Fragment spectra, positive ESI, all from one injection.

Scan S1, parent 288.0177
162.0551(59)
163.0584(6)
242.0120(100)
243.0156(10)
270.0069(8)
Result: Ion C10H10NO7S+, likely [M+H]+ of C10H9NO7S; structure open. Estimated probability 0.96. RT 70 s.
Peak assignments: 162.0551 C9H8NO2+ loss of CH2O5S; 242.0120 C9H8NO5S+ loss of CH2O2; 270.0069 C10H8NO6S+ loss of H2O
Structure candidates for C10H9NO7S [M+H]+, most likely first: O=C(O)CC1C(=O)Nc2ccc(OS(=O)(=O)O)cc21 (in silico), p=0.11; something else, p=0.89

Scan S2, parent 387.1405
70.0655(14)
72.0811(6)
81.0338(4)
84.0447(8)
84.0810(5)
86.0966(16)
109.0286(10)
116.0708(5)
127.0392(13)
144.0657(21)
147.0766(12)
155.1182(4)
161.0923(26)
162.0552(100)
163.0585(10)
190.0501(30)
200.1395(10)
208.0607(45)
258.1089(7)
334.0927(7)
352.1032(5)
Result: Ion C16H23N2O9+, likely [M+NH4]+ of C16H19NO9; structure open. Estimated probability 0.94. RT 69 s.
Peak assignments: 70.0655 C4H8N+; 72.0811 C4H10N+; 81.0338 C5H5O+; 84.0447 C4H6NO+; 84.0810 C5H10N+; 86.0966 C5H12N+; 109.0286 C6H5O2+; 116.0708 C5H10NO2+; 127.0392 C6H7O3+; 144.0657 C6H10NO3+; 147.0766 C5H11N2O3+; 155.1182 C8H15N2O+; 161.0923 C6H13N2O3+; 162.0552 C9H8NO2+; 190.0501 C10H8NO3+ loss of C6H15NO6; 208.0607 C10H10NO4+ loss of C6H13NO5; 334.0927 C16H16NO7+ loss of 2 H2O + NH3; 352.1032 C16H18NO8+ loss of H2O + NH3

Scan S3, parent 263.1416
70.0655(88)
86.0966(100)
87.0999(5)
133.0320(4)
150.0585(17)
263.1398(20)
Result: Composition C11H23N2O3S+; not identified further. Class: Carboxylic acids and derivatives. Estimated probability 0.95. RT 80 s.
Peak assignments: 70.0655 C4H8N+ loss of C7H15NO3S; 86.0966 C5H12N+ loss of C6H11NO3S; 133.0320 C5H9O2S+ loss of C6H14N2O; 150.0585 C5H12NO2S+ loss of C6H11NO; 263.1398 C11H23N2O3S+ precursor

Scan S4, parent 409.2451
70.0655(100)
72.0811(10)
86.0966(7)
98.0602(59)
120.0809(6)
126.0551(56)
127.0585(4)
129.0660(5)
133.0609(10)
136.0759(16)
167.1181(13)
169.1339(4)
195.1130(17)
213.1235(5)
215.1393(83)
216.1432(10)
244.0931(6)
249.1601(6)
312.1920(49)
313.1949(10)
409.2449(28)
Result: Ion C20H33N4O5+, likely [M+H]+ of C20H32N4O5; structure open. Class: Polypeptides. Estimated probability 0.98. RT 78 s.
Peak assignments: 70.0655 C4H8N+; 72.0811 C4H10N+; 86.0966 C5H12N+; 98.0602 C5H8NO+; 120.0809 C8H10N+; 126.0551 C6H8NO2+; 129.0660 C5H9N2O2+; 133.0609 C4H9N2O3+; 136.0759 C8H10NO+; 167.1181 C9H15N2O+; 169.1339 C9H17N2O+; 195.1130 C10H15N2O2+; 213.1235 C10H17N2O3+ loss of C10H16N2O2; 215.1393 C10H19N2O3+ loss of C10H14N2O2; 244.0931 C9H14N3O5+ loss of C11H19N; 249.1601 C14H21N2O2+ loss of C6H12N2O3; 312.1920 C15H26N3O4+ loss of C5H7NO; 409.2449 C20H33N4O5+ precursor
Structure candidates for C20H32N4O5 [M+H]+, most likely first: CC(C)C(NC(=O)C1CCCN1C(=O)C1CCCN1C(=O)C1CCCN1)C(=O)O (in silico), p=0.22; something else, p=0.78

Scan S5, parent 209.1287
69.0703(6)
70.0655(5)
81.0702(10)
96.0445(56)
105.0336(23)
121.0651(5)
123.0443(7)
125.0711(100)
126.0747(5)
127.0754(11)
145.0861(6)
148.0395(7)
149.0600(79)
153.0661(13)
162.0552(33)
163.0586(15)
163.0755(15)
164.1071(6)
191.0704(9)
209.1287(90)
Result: Composition C11H17N2O2+; not identified further. Estimated probability 0.93. RT 80 s.
Peak assignments: 69.0703 C5H9+ loss of C6H8N2O2; 70.0655 C4H8N+ loss of C7H9NO2; 81.0702 C6H9+ loss of C5H8N2O2; 96.0445 C5H6NO+ loss of C6H11NO; 105.0336 C7H5O+ loss of C4H12N2O; 121.0651 C8H9O+ loss of C3H8N2O; 123.0443 C7H7O2+ loss of C4H10N2; 125.0711 C6H9N2O+ loss of C5H8O; 149.0600 C9H9O2+ loss of C2H8N2; 153.0661 C7H9N2O2+ loss of C4H8; 163.0755 C10H11O2+ loss of CH6N2; 164.1071 C10H14NO+ loss of CH3NO; 209.1287 C11H17N2O2+ precursor

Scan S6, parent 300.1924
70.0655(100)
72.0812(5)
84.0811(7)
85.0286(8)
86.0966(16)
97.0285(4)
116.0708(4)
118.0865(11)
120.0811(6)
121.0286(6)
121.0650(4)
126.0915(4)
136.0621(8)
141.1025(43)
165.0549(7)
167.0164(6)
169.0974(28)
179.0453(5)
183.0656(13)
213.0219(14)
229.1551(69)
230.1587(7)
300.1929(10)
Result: Level 3: related to the [M+H]+ ion of diprotin A, CCC(C)C(N)C(=O)N1CCCC1C(=O)NC(C(=O)O)C(C)CC, with -C3H6 (-42.0470 Da). That gives C14H25N3O4 ([M+H]+). The link is tentative. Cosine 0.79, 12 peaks. RT 66 s.
Peak assignments: 70.0655 C4H8N+; 72.0812 C4H10N+; 84.0811 C5H10N+; 86.0966 C5H12N+; 116.0708 C5H10NO2+ loss of C9H16N2O2; 118.0865 C5H12NO2+ loss of C9H14N2O2; 121.0286 C7H5O2+ loss of C7H21N3O2; 141.1025 C7H13N2O+ loss of C7H13NO3; 169.0974 C8H13N2O2+ loss of C6H13NO2; 183.0656 C9H11O4+ loss of C5H15N3; 229.1551 C11H21N2O3+ loss of C3H5NO; 300.1929 C14H26N3O4+ precursor

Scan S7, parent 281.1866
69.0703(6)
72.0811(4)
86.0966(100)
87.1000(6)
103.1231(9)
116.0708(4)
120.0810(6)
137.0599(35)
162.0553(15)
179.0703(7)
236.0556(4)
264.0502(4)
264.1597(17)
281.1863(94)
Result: Ion C15H25N2O3+, likely [M+H]+ of C15H24N2O3; structure open. Class: Phenols. Estimated probability 0.93. RT 74 s.
Peak assignments: 69.0703 C5H9+; 72.0811 C4H10N+; 86.0966 C5H12N+ loss of C10H13NO3; 103.1231 C5H15N2+ loss of C10H10O3; 116.0708 C5H10NO2+ loss of C10H15NO; 120.0810 C8H10N+ loss of C7H15NO3; 137.0599 C8H9O2+ loss of C7H16N2O; 179.0703 C10H11O3+ loss of C5H14N2; 264.1597 C15H22NO3+ loss of NH3; 281.1863 C15H25N2O3+ precursor
Structure candidates for C15H24N2O3 [M+H]+, most likely first: COc1cc(CCC(=O)NCCCCCN)ccc1O (in silico), p=0.21; something else, p=0.79

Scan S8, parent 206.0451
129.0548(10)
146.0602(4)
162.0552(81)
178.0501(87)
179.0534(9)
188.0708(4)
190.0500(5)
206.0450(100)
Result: Ion C10H8NO4+, likely [M+H]+ of C10H7NO4; structure open. Class: Quinolines and derivatives. Estimated probability 0.97. RT 71 s.
Peak assignments: 162.0552 C9H8NO2+ loss of CO2; 178.0501 C9H8NO3+ loss of CO; 206.0450 C10H8NO4+ precursor
Structure candidates for C10H7NO4 [M+H]+, most likely first: xanthurenic acid, O=C(O)c1cc(O)c2cccc(O)c2n1, p=0.21; 6-hydroxykynurenic acid, O=C(O)c1cc(=O)c2cc(O)ccc2[nH]1, p=0.04; something else, p=0.75

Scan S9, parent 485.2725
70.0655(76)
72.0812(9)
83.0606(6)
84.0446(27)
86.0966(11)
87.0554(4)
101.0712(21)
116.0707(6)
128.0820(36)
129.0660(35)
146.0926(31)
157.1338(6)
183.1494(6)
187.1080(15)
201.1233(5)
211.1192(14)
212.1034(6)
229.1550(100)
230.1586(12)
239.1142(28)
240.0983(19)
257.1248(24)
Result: Composition C21H37N6O7+; not identified further. Class: Polypeptides. Estimated probability 0.99. RT 69 s.
Peak assignments: 70.0655 C4H8N+; 72.0812 C4H10N+; 83.0606 C4H7N2+; 84.0446 C4H6NO+; 86.0966 C5H12N+; 87.0554 C3H7N2O+; 101.0712 C4H9N2O+; 116.0707 C5H10NO2+; 128.0820 C5H10N3O+; 129.0660 C5H9N2O2+; 146.0926 C5H12N3O2+; 157.1338 C8H17N2O+; 183.1494 C10H19N2O+; 187.1080 C8H15N2O3+; 201.1233 C9H17N2O3+; 211.1192 C9H15N4O2+; 212.1034 C9H14N3O3+; 229.1550 C11H21N2O3+; 239.1142 C10H15N4O3+; 240.0983 C10H14N3O4+; 257.1248 C10H17N4O4+

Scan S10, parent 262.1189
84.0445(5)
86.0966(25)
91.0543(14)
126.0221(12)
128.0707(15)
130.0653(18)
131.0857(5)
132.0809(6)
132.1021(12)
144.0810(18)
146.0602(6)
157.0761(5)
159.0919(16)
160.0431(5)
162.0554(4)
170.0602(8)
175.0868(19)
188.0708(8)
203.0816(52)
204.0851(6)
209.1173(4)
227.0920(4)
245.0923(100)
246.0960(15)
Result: Ion C13H16N3O3+, likely [M+H]+ of C13H15N3O3; structure open. Estimated probability 0.92. RT 72 s.
Peak assignments: 84.0445 C4H6NO+ loss of C9H10N2O2; 86.0966 C5H12N+ loss of C8H4N2O3; 91.0543 C7H7+ loss of C6H9N3O3; 128.0707 C6H10NO2+ loss of C7H6N2O; 130.0653 C9H8N+ loss of C4H8N2O3; 131.0857 C10H11+ loss of C3H5N3O3; 132.0809 C9H10N+ loss of C4H6N2O3; 144.0810 C10H10N+ loss of C3H6N2O3; 146.0602 C9H8NO+ loss of C4H8N2O2; 157.0761 C10H9N2+ loss of C3H7NO3; 159.0919 C10H11N2+ loss of C3H5NO3; 162.0554 C9H8NO2+ loss of C4H8N2O; 170.0602 C11H8NO+ loss of C2H8N2O2; 175.0868 C10H11N2O+ loss of C3H5NO2; 188.0708 C11H10NO2+ loss of C2H6N2O; 203.0816 C11H11N2O2+ loss of C2H5NO; 245.0923 C13H13N2O3+ loss of NH3
Structure candidates for C13H15N3O3 [M+H]+, most likely first: Trp-gly, NC(Cc1c[nH]c2ccccc12)C(=O)NCC(=O)O, p=0.21; something else, p=0.79

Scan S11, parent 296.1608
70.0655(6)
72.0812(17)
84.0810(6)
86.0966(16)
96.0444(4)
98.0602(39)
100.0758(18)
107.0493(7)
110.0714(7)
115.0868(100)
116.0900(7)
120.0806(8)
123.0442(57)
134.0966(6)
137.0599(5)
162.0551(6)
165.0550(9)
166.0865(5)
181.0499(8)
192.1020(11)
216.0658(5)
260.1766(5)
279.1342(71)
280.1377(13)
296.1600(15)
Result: Composition C14H22N3O4+; not identified further. Estimated probability 0.99. RT 74 s.
Peak assignments: 70.0655 C4H8N+; 72.0812 C4H10N+; 84.0810 C5H10N+; 86.0966 C5H12N+; 96.0444 C5H6NO+; 98.0602 C5H8NO+ loss of C9H14N2O3; 100.0758 C5H10NO+ loss of C9H12N2O3; 107.0493 C7H7O+ loss of C7H15N3O3; 110.0714 C5H8N3+ loss of C9H14O4; 115.0868 C5H11N2O+ loss of C9H11NO3; 120.0806 C8H10N+ loss of C6H12N2O4; 123.0442 C7H7O2+ loss of C7H15N3O2; 134.0966 C9H12N+ loss of C5H10N2O4; 137.0599 C8H9O2+ loss of C6H13N3O2; 162.0551 C9H8NO2+ loss of C5H14N2O2; 165.0550 C9H9O3+ loss of C5H13N3O; 166.0865 C9H12NO2+ loss of C5H10N2O2; 181.0499 C9H9O4+ loss of C5H13N3; 192.1020 C11H14NO2+ loss of C3H8N2O2; 279.1342 C14H19N2O4+ loss of NH3; 296.1600 C14H22N3O4+ precursor

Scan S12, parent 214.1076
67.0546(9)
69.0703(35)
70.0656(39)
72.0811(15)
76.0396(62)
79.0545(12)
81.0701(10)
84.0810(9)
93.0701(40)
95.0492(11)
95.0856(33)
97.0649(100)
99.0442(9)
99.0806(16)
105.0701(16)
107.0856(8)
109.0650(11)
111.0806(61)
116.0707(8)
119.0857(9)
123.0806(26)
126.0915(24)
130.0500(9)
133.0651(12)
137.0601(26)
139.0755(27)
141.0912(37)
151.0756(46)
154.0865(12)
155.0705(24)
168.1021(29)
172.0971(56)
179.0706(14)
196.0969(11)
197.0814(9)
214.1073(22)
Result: Composition C10H16NO4+; not identified further. Class: Carboxylic acids and derivatives. Estimated probability 1.00. RT 78 s.
Peak assignments: 67.0546 C5H7+ loss of C5H9NO4; 69.0703 C5H9+ loss of C5H7NO4; 70.0656 C4H8N+ loss of C6H8O4; 72.0811 C4H10N+ loss of C6H6O4; 76.0396 C2H6NO2+ loss of C8H10O2; 79.0545 C6H7+ loss of C4H9NO4; 81.0701 C6H9+ loss of C4H7NO4; 84.0810 C5H10N+ loss of C5H6O4; 93.0701 C7H9+ loss of C3H7NO4; 95.0492 C6H7O+ loss of C4H9NO3; 95.0856 C7H11+ loss of C3H5NO4; 97.0649 C6H9O+ loss of C4H7NO3; 99.0442 C5H7O2+ loss of C5H9NO2; 99.0806 C6H11O+ loss of C4H5NO3; 105.0701 C8H9+ loss of C2H7NO4; 107.0856 C8H11+ loss of C2H5NO4; 109.0650 C7H9O+ loss of C3H7NO3; 111.0806 C7H11O+ loss of C3H5NO3; 116.0707 C5H10NO2+ loss of C5H6O2; 119.0857 C9H11+ loss of CH5NO4; 123.0806 C8H11O+ loss of C2H5NO3; 126.0915 C7H12NO+ loss of C3H4O3; 130.0500 C5H8NO3+ loss of C5H8O; 133.0651 C9H9O+ loss of CH7NO3; 137.0601 C8H9O2+ loss of C2H7NO2; 139.0755 C8H11O2+ loss of C2H5NO2; 141.0912 C8H13O2+ loss of C2H3NO2; 151.0756 C9H11O2+ loss of CH5NO2; 154.0865 C8H12NO2+ loss of C2H4O2; 155.0705 C8H11O3+ loss of C2H5NO; 168.1021 C9H14NO2+ loss of CH2O2; 172.0971 C8H14NO3+ loss of C2H2O; 179.0706 C10H11O3+ loss of H2O + NH3; 196.0969 C10H14NO3+ loss of H2O; 197.0814 C10H13O4+ loss of NH3; 214.1073 C10H16NO4+ precursor

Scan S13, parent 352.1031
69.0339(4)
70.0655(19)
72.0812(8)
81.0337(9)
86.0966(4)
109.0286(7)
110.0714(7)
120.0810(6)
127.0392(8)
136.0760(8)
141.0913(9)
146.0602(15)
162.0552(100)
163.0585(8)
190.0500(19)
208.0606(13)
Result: Composition C16H18NO8+; not identified further. Estimated probability 0.99. RT 69 s.
Peak assignments: 69.0339 C4H5O+; 70.0655 C4H8N+; 72.0812 C4H10N+; 81.0337 C5H5O+; 86.0966 C5H12N+; 109.0286 C6H5O2+; 120.0810 C8H10N+; 127.0392 C6H7O3+; 136.0760 C8H10NO+; 141.0913 C8H13O2+; 146.0602 C9H8NO+; 162.0552 C9H8NO2+ loss of C7H10O6; 190.0500 C10H8NO3+ loss of C6H10O5; 208.0606 C10H10NO4+ loss of C6H8O4

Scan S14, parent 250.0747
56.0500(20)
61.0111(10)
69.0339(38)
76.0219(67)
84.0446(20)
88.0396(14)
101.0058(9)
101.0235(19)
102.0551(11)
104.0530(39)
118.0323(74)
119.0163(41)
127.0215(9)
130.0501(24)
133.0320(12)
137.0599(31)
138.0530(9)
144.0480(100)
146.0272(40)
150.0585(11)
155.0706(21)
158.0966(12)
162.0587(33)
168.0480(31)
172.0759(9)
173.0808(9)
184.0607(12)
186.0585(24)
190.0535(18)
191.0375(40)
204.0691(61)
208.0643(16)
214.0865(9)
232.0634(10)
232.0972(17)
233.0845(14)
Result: Ion C9H16NO5S+, likely [M+H]+ of C9H15NO5S; structure open. Class: Carboxylic acids and derivatives. Estimated probability 0.95. RT 80 s.
Peak assignments: 56.0500 C3H6N+ loss of C6H10O5S; 61.0111 C2H5S+ loss of C7H11NO5; 69.0339 C4H5O+ loss of C5H11NO4S; 76.0219 C2H6NS+ loss of C7H10O5; 84.0446 C4H6NO+ loss of C5H10O4S; 88.0396 C3H6NO2+ loss of C6H10O3S; 101.0058 C4H5OS+ loss of C5H11NO4; 101.0235 C4H5O3+ loss of C5H11NO2S; 102.0551 C4H8NO2+ loss of C5H8O3S; 104.0530 C4H10NS+ loss of C5H6O5; 118.0323 C4H8NOS+ loss of C5H8O4; 119.0163 C4H7O2S+ loss of C5H9NO3; 127.0215 C6H7OS+ loss of C3H9NO4; 130.0501 C5H8NO3+ loss of C4H8O2S; 133.0320 C5H9O2S+ loss of C4H7NO3; 137.0599 C8H9O2+ loss of CH7NO3S; 144.0480 C6H10NOS+ loss of C3H6O4; 146.0272 C5H8NO2S+ loss of C4H8O3; 150.0585 C5H12NO2S+ loss of C4H4O3; 155.0706 C8H11O3+ loss of CH5NO2S; 162.0587 C6H12NO2S+ loss of C3H4O3; 168.0480 C8H10NOS+ loss of CH6O4; 173.0808 C8H13O4+ loss of CH3NOS; 184.0607 C8H10NO4+ loss of CH6OS; 186.0585 C8H12NO2S+ loss of CH2O2 + H2O; 190.0535 C7H12NO3S+ loss of C2H4O2; 191.0375 C7H11O4S+ loss of C2H5NO; 204.0691 C8H14NO3S+ loss of CH2O2; 208.0643 C7H14NO4S+ loss of C2H2O; 232.0634 C9H14NO4S+ loss of H2O
Structure candidates for C9H15NO5S [M+H]+, most likely first: CC(=O)NC(CSCC(C)C(=O)O)C(=O)O, p=0.35; 3-[(2R)-2-acetamido-2-carboxyethyl]sulfanylbutanoic acid, CC(=O)NC(CSC(C)CC(=O)O)C(=O)O, p=0.26; something else, p=0.39

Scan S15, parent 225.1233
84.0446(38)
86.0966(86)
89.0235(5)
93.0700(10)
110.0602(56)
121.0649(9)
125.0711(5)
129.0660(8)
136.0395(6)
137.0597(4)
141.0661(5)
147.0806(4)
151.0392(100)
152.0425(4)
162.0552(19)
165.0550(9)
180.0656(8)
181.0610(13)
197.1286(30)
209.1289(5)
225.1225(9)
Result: Tentative composition C11H17N2O3+. Another ion of the same compound would help confirm this. Estimated probability 0.84. RT 68 s.
Peak assignments: 84.0446 C4H6NO+ loss of C7H11NO2; 86.0966 C5H12N+ loss of C6H5NO3; 89.0235 C3H5O3+ loss of C8H12N2; 93.0700 C7H9+ loss of C4H8N2O3; 110.0602 C6H8NO+ loss of C5H9NO2; 121.0649 C8H9O+ loss of C3H8N2O2; 125.0711 C6H9N2O+ loss of C5H8O2; 129.0660 C5H9N2O2+ loss of C6H8O; 136.0395 C7H6NO2+ loss of C4H11NO; 137.0597 C8H9O2+ loss of C3H8N2O; 141.0661 C6H9N2O2+ loss of C5H8O; 147.0806 C10H11O+ loss of CH6N2O2; 151.0392 C8H7O3+ loss of C3H10N2; 162.0552 C9H8NO2+ loss of C2H9NO; 165.0550 C9H9O3+ loss of C2H8N2; 180.0656 C9H10NO3+ loss of C2H7N; 181.0610 C8H9N2O3+ loss of C3H8; 197.1286 C10H17N2O2+ loss of CO; 225.1225 C11H17N2O3+ precursor

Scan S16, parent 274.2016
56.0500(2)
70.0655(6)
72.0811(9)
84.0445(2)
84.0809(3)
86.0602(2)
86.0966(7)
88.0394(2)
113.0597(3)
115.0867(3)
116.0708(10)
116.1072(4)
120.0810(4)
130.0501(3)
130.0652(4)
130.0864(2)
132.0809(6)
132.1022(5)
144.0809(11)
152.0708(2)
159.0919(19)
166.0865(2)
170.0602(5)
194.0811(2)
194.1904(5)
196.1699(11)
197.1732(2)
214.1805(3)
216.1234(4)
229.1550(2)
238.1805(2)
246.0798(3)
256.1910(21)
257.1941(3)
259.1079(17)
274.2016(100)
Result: Ion C14H28NO4+, likely [M+H]+ of C14H27NO4; structure open. Estimated probability 0.91. RT 70 s.
Peak assignments: 56.0500 C3H6N+; 70.0655 C4H8N+; 72.0811 C4H10N+; 84.0445 C4H6NO+ loss of C10H22O3; 84.0809 C5H10N+ loss of C9H18O4; 86.0602 C4H8NO+ loss of C10H20O3; 86.0966 C5H12N+ loss of C9H16O4; 88.0394 C3H6NO2+ loss of C11H22O2; 113.0597 C6H9O2+ loss of C8H19NO2; 116.0708 C5H10NO2+ loss of C9H18O2; 116.1072 C6H14NO+ loss of C8H14O3; 120.0810 C8H10N+ loss of C6H18O4; 130.0501 C5H8NO3+ loss of C9H20O; 130.0652 C9H8N+ loss of C5H20O4; 130.0864 C6H12NO2+ loss of C8H16O2; 132.0809 C9H10N+ loss of C5H18O4; 132.1022 C6H14NO2+ loss of C8H14O2; 144.0809 C10H10N+ loss of C4H18O4; 194.1904 C13H24N+ loss of CH4O4; 196.1699 C12H22NO+ loss of C2H6O3; 214.1805 C12H24NO2+ loss of C2H4O2; 216.1234 C10H18NO4+ loss of C4H10; 238.1805 C14H24NO2+ loss of 2 H2O; 256.1910 C14H26NO3+ loss of H2O; 274.2016 C14H28NO4+ precursor
Structure candidates for C14H27NO4 [M+H]+, most likely first: CC1NC(CCCCCC(O)CC(=O)O)CCC1O (in silico), p=0.11; something else, p=0.89

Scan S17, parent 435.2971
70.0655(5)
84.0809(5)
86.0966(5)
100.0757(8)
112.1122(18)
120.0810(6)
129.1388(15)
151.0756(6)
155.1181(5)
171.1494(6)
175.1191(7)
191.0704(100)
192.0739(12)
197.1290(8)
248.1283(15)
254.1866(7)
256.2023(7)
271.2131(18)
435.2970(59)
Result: C23H39N4O4+ fits the precursor and fragments; [M+H]+ of C23H38N4O4. Structure not assigned. RT 77 s.
Peak assignments: 70.0655 C4H8N+; 84.0809 C5H10N+; 86.0966 C5H12N+; 100.0757 C5H10NO+; 112.1122 C7H14N+; 120.0810 C8H10N+; 129.1388 C7H17N2+; 151.0756 C9H11O2+; 155.1181 C8H15N2O+; 171.1494 C9H19N2O+; 175.1191 C6H15N4O2+; 191.0704 C11H11O3+; 197.1290 C10H17N2O2+; 248.1283 C14H18NO3+ loss of C9H21N3O; 254.1866 C13H24N3O2+ loss of C10H15NO2; 256.2023 C13H26N3O2+ loss of C10H13NO2; 271.2131 C13H27N4O2+ loss of C10H12O2; 435.2970 C23H39N4O4+ precursor

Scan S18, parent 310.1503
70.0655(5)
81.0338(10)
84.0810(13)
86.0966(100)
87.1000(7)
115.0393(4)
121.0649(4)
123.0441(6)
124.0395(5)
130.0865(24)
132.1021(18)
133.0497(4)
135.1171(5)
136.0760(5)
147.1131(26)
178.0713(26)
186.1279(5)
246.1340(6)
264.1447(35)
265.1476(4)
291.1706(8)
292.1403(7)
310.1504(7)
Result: Ion C12H24NO8+, likely [M+H]+ of C12H23NO8; structure open. Class: Carboxylic acids and derivatives. Estimated probability 0.95. RT 82 s.
Peak assignments: 70.0655 C4H8N+; 81.0338 C5H5O+; 84.0810 C5H10N+; 86.0966 C5H12N+; 115.0393 C5H7O3+ loss of C7H17NO5; 121.0649 C8H9O+ loss of C4H15NO7; 123.0441 C7H7O2+ loss of C5H17NO6; 124.0395 C6H6NO2+ loss of C6H18O6; 130.0865 C6H12NO2+ loss of C6H12O6; 132.1021 C6H14NO2+ loss of C6H10O6; 133.0497 C5H9O4+ loss of C7H15NO4; 135.1171 C10H15+ loss of C2H9NO8; 136.0760 C8H10NO+ loss of C4H14O7; 178.0713 C6H12NO5+ loss of C6H12O3; 246.1340 C11H20NO5+ loss of CH2O2 + H2O; 264.1447 C11H22NO6+ loss of CH2O2; 292.1403 C12H22NO7+ loss of H2O; 310.1504 C12H24NO8+ precursor
Structure candidates for C12H23NO8 [M+H]+, most likely first: CCC(C)C(NC(=O)C(O)C(O)C(O)C(O)CO)C(=O)O (in silico), p=0.16; CC(C)CC(NC(=O)C(O)C(O)C(O)C(O)CO)C(=O)O, p=0.12; something else, p=0.72

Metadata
Organism: Mus musculus
Mass spectrometer: Q Exactive
Preparation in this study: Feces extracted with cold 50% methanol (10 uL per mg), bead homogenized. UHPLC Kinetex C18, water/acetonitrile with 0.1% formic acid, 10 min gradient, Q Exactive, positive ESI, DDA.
Material: feces
Method: C18 positive mode DDA Q Exactive
Project: Maternal Infant Mouse Antibiotics
Accession: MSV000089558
